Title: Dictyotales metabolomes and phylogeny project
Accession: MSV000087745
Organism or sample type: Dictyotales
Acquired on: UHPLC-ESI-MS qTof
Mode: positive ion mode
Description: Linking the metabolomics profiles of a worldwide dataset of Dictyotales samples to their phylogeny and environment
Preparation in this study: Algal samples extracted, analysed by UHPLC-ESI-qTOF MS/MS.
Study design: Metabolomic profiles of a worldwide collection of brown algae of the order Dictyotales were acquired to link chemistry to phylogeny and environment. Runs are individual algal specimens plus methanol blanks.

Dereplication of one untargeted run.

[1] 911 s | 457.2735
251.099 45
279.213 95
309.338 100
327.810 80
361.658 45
Unassigned.

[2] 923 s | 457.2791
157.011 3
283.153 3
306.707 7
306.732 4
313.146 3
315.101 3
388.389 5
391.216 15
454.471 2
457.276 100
Unknown.

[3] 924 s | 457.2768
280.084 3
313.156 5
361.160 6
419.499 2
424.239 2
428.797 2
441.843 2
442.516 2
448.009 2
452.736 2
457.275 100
Not annotated.

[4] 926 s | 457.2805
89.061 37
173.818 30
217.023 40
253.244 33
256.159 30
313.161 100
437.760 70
Not annotated.

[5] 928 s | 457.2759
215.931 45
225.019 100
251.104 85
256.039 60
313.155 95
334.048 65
No annotation.

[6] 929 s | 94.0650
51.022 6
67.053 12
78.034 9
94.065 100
Ion C6H8N+, likely [M+H]+ of C6H7N; structure open. (p = 0.98).
Peak formulas, by exact mass: 51.022: C4H3+ (C2H5N lost); 67.053: C5H7+ (HCN lost); 78.034: C5H4N+ (CH4 lost); 94.065: C6H8N+ (precursor)
Structure candidates for C6H7N [M+H]+, most likely first: 2-Methylpyridine, Cc1ccccn1: 0.34; Aniline, Nc1ccccc1: 0.14; 4-Methylpyridine, Cc1ccncc1: 0.13; 3-Methylpyridine, Cc1cccnc1: 0.12; 1-methylcyclobut-2-ene-1-carbonitrile, CC1(C#N)C=CC1: 0.11; not listed: 0.16

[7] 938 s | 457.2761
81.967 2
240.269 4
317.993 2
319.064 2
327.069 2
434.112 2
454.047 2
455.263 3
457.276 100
Not annotated.

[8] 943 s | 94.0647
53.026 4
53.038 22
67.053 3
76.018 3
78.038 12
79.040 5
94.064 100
Composition C6H8N+; not identified further. (p = 0.99).
Peak formulas, by exact mass: 53.038: C4H5+ (C2H3N lost); 67.053: C5H7+ (HCN lost); 94.064: C6H8N+ (precursor)
